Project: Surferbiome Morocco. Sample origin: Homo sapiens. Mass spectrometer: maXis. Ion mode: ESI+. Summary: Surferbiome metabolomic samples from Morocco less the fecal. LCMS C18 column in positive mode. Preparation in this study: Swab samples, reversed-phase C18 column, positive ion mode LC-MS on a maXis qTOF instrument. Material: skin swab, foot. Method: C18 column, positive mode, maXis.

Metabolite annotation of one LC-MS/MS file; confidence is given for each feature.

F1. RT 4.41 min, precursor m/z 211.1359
80.046, 51
95.053, 43
95.088, 49
105.036, 252 (C7H5O+)
109.089, 53
111.087, 49
114.104, 51
137.097, 43 (C9H13O+ (loss of C3H6O2))
141.101, 43
149.062, 999 (C9H9O2+ (loss of C3H10O))
150.064, 72
153.129, 44 (C10H17O+ (loss of C2H2O2))
175.115, 70 (C12H15O+ (loss of 2 H2O))
178.078, 42
179.000, 40
193.124, 176 (C12H17O2+ (loss of H2O))
198.017, 42
211.133, 201 (C12H19O3+ (precursor))
What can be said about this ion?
Likely formula C12H18O3 ([M+H]+, ion C12H19O3+).

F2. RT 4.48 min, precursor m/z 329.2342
97.102, 94 (C7H13+)
121.104, 103 (C9H13+)
123.083, 94 (C8H11O+)
137.097, 102 (C9H13O+)
139.113, 193 (C9H15O+)
149.062, 999 (C9H9O2+)
149.100, 97
157.125, 368 (C9H17O2+)
177.129, 94 (C12H17O+)
193.127, 105
211.135, 296 (C12H19O3+)
275.204, 147 (C18H27O2+ (loss of 3 H2O))
291.195, 91
293.214, 466 (C18H29O3+ (loss of 2 H2O))
294.217, 127
295.234, 90
311.226, 502 (C18H31O4+ (loss of H2O))
312.226, 174
Best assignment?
Ion formula C18H33O5+; adduct and structure open.

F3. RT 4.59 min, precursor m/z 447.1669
89.063, 113
105.036, 130 (C7H5O+)
139.114, 54 (C9H15O+)
149.026, 527 (C8H5O3+)
149.062, 999 (C9H9O2+)
150.066, 102
171.103, 55 (C9H15O3+)
185.118, 47 (C10H17O3+)
193.088, 318 (C11H13O3+)
194.091, 81
203.130, 62 (C10H19O4+)
227.128, 139 (C12H19O4+)
237.079, 158 (C12H13O5+)
241.146, 122 (C13H21O4+)
245.139, 61 (C12H21O5+)
341.103, 101 (C19H17O6+)
411.238, 57
429.252, 189
Best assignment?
Likely formula C23H26O9 ([M+H]+, ion C23H27O9+). Likely class: Benzene and substituted derivatives.
Structure candidates for C23H26O9 [M+H]+, most likely first: O=C(OCCOCCOC(=O)c1ccccc1C(=O)OCCOCCO)c1ccccc1 (in silico) (22%) | something else (78%)

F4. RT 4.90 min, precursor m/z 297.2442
95.086, 162 (C7H11+)
97.104, 180
107.088, 184 (C8H11+)
113.098, 156 (C7H13O+)
121.101, 170 (C9H13+)
123.118, 182 (C9H15+)
145.105, 182
151.112, 272 (C10H15O+)
151.148, 187 (C11H19+)
165.128, 190 (C11H17O+)
209.154, 147 (C13H21O2+ (loss of C5H12O))
243.215, 176 (C18H27+ (loss of 3 H2O))
261.222, 295 (C18H29O+ (loss of 2 H2O))
262.225, 162
279.198, 147
279.234, 999 (C18H31O2+ (loss of H2O))
280.240, 349
297.246, 208 (C18H33O3+ (precursor))
Best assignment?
Ion formula C18H33O3+; adduct and structure open.

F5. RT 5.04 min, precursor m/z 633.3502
153.091, 294 (C9H13O2+)
155.111, 375
171.104, 529 (C9H15O3+)
189.112, 270 (C9H17O4+)
227.131, 999 (C12H19O4+)
228.134, 337
245.141, 935
337.108, 349
397.223, 396
401.223, 278
415.236, 707
427.233, 615
428.235, 335
445.247, 413 (C29H31F2N2+)
446.249, 356
551.329, 328
569.328, 349
615.338, 591 (C38H45F2N2O3+ (loss of H2O))
Annotation?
C38H47F2N2O4+ fits the precursor and fragments; [M+H]+ of C38H46F2N2O4. Structure not assigned.

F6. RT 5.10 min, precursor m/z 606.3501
153.095, 222
171.107, 317
175.096, 299 (C8H15O4+)
189.114, 391 (C9H17O4+)
213.117, 719
214.119, 343
227.130, 757 (C12H19O4+)
245.142, 321 (C12H21O5+)
365.138, 238
383.209, 497 (C20H31O7+)
397.230, 468
401.219, 999 (C20H33O8+)
415.236, 315 (C21H35O8+)
553.298, 295
571.316, 724 (C29H47O11+ (loss of H2O + NH3))
572.320, 280
589.327, 295 (C29H49O12+ (loss of NH3))
606.350, 254 (C29H52NO12+ (precursor))
Identity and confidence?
Ion formula C29H52NO12+; adduct and structure open. Likely class: Glycerolipids.

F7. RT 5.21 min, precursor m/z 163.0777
105.035, 999 (C7H5O+ (loss of C3H6O))
106.038, 235
123.083, 198
163.078, 725 (C10H11O2+ (precursor))
Best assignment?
Ion formula C10H11O2+; adduct and structure open.
Structure candidates, most likely first: Benzoylacetone, CC(=O)CC(=O)c1ccccc1 as [M+H]+ (18%) | Allyl benzoate, C=CCOC(=O)c1ccccc1 as [M+H]+ (5%) | 3-hydroxypropyl benzoate, O=C(OCCCO)c1ccccc1 as [M+H-H2O]+ (4%) | something else (73%)

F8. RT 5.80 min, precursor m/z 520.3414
104.108, 315 (C5H14NO+)
105.115, 76
133.100, 74
134.097, 72 (C9H12N+)
149.062, 508 (C9H9O2+)
150.065, 138
163.017, 113 (C5H8O4P+)
166.064, 84 (C5H13NO3P+)
184.076, 878
185.081, 137
193.089, 180 (C11H13O3+)
194.094, 74
233.079, 85 (C6H18O7P+)
307.118, 132
502.331, 68 (C26H49NO6P+ (loss of H2O))
504.330, 72
505.352, 75
520.341, 999 (C26H51NO7P+ (precursor))
What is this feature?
[M+H]+ of LPC 18:2, C26H50NO7P (rule-based lipid annotation).

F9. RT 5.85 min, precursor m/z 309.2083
127.115, 163
151.115, 148
153.094, 126 (C9H13O2+)
161.946, 99
165.093, 644 (C10H13O2+)
171.106, 105
179.110, 375 (C11H15O2+)
180.117, 110
192.139, 273
193.125, 421 (C12H17O2+)
245.193, 119 (C17H25O+ (loss of CH2O2 + H2O))
247.206, 236 (C17H27O+ (loss of CH2O3))
275.198, 120
289.212, 103
291.198, 999 (C18H27O3+ (loss of H2O))
292.203, 237
293.212, 446
309.212, 115 (C18H29O4+ (precursor))
Best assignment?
Ion formula probably C18H29O4+.

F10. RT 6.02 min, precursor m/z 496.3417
104.109, 298 (C5H14NO+)
105.112, 46
184.076, 993
185.077, 97
258.111, 40 (C8H21NO6P+)
313.273, 78 (C19H37O3+)
478.328, 79 (C24H49NO6P+ (loss of H2O))
479.336, 32
496.341, 999 (C24H51NO7P+ (precursor))
Which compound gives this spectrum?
Ion formula C24H51NO7P+; adduct and structure open. Likely class: Glycerophospholipids.

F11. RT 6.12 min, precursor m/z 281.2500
91.056, 285 (C7H7+)
95.087, 406 (C7H11+)
97.104, 692
99.083, 291
107.090, 335
109.105, 324
111.120, 395
125.099, 307 (C8H13O+)
133.103, 321 (C10H13+)
151.115, 299 (C10H15O+)
163.151, 302 (C12H19+)
165.166, 321 (C12H21+)
177.167, 299 (C13H21+)
179.146, 296 (C12H19O+)
237.221, 379 (C16H29O+ (loss of C2H4O))
245.231, 579 (C18H29+ (loss of 2 H2O))
246.231, 549
263.240, 999 (C18H31O+ (loss of H2O))
Identity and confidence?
Ion formula C18H33O2+; adduct and structure open.

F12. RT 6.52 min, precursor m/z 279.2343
81.071, 245 (C6H9+)
93.075, 315
95.087, 603 (C7H11+)
97.102, 353 (C7H13+)
105.074, 247
109.103, 340 (C8H13+)
121.103, 462 (C9H13+)
123.119, 353 (C9H15+)
135.120, 444
151.148, 504 (C11H19+)
153.130, 293 (C10H17O+)
167.147, 441
191.085, 278
233.132, 257
233.229, 999 (C17H29+ (loss of CH2O2))
234.230, 280
245.229, 376
279.233, 815 (C18H31O2+ (precursor))
Which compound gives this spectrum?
Ion formula C18H31O2+; adduct and structure open.

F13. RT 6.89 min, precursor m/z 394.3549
85.103, 35
89.062, 149
113.135, 40 (C8H17+)
120.089, 31
127.149, 34
133.088, 232
151.100, 67
177.113, 58
183.211, 33
195.126, 370 (C8H19O5+)
196.129, 80
296.185, 46
333.306, 43 (C19H41O4+ (loss of C2H7NO))
377.329, 999 (C21H45O5+ (loss of NH3))
377.420, 31
378.332, 381
379.337, 34
394.356, 52 (C21H48NO5+ (precursor))
Which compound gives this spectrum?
Likely formula C21H44O5 ([M+NH4]+, ion C21H48NO5+). Likely class: Organooxygen compounds.
Structure candidates for C21H44O5 [M+NH4]+, most likely first: 2-[2-[2-(2-tridecoxyethoxy)ethoxy]ethoxy]ethanol, CCCCCCCCCCCCCOCCOCCOCCOCCO (24%) | 2-[2-[2-[2-(11-methyldodecoxy)ethoxy]ethoxy]ethoxy]ethanol, CC(C)CCCCCCCCCCOCCOCCOCCOCCO (10%) | CCCCCCCCCC(C)CCOCCOCCOCCOCCO (in silico) (3%) | something else (63%)

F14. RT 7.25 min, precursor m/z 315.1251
83.085, 37
85.108, 34
95.084, 34
105.036, 234 (C7H5O+)
106.039, 41
119.089, 32
119.991, 38
123.116, 34
149.062, 999 (C9H9O2+)
150.065, 111
155.143, 38
189.122, 37
248.981, 32
254.223, 37
265.218, 32
267.268, 31
313.275, 113
Identity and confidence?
Ion formula C18H19O5+; adduct and structure open. Another ion of the same compound would help confirm this.

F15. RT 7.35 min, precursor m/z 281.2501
83.087, 430 (C6H11+)
95.087, 656 (C7H11+)
97.104, 628
98.107, 313
105.075, 289
111.118, 519 (C8H15+)
135.120, 475
139.153, 327
147.119, 327 (C11H15+)
163.147, 336
165.128, 386 (C11H17O+)
175.150, 559
179.149, 451
193.159, 287 (C13H21O+ (loss of C5H12O))
225.186, 442 (C14H25O2+ (loss of C4H8))
245.228, 654 (C18H29+ (loss of 2 H2O))
263.239, 999 (C18H31O+ (loss of H2O))
281.250, 461 (C18H33O2+ (precursor))
What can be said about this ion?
Ion formula C18H33O2+; adduct and structure open.

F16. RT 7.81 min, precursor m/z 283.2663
85.104, 322 (C6H13+)
95.087, 266 (C7H11+)
97.104, 217 (C7H13+)
109.103, 386 (C8H13+)
121.103, 391 (C9H13+)
135.117, 320 (C10H15+)
149.137, 368
153.132, 219
163.151, 368
165.167, 270 (C12H21+)
167.149, 343
181.159, 217 (C12H21O+)
191.184, 252
195.177, 221 (C13H23O+ (loss of C5H12O))
213.187, 214 (C13H25O2+ (loss of C5H10))
247.245, 739 (C18H31+ (loss of 2 H2O))
265.256, 999 (C18H33O+ (loss of H2O))
283.266, 553 (C18H35O2+ (precursor))
Which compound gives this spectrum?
Ion formula C18H35O2+; adduct and structure open. Likely class: Fatty Acyls.

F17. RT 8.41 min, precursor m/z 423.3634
95.088, 152 (C7H11+)
107.088, 136 (C8H11+)
109.104, 154 (C8H13+)
121.103, 144 (C9H13+)
133.103, 112 (C10H13+)
135.120, 119 (C10H15+)
137.133, 140 (C10H17+)
161.136, 109
175.151, 175 (C13H19+)
177.168, 112
189.167, 113 (C14H21+)
205.198, 159 (C15H25+)
217.198, 190 (C16H25+)
219.174, 170 (C15H23O+)
231.213, 124 (C17H27+)
327.270, 489 (C23H35O+ (loss of C7H12))
339.270, 218 (C24H35O+ (loss of C6H12))
423.365, 999 (C30H47O+ (precursor))
What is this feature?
Likely formula C30H46O ([M+H]+, ion C30H47O+).
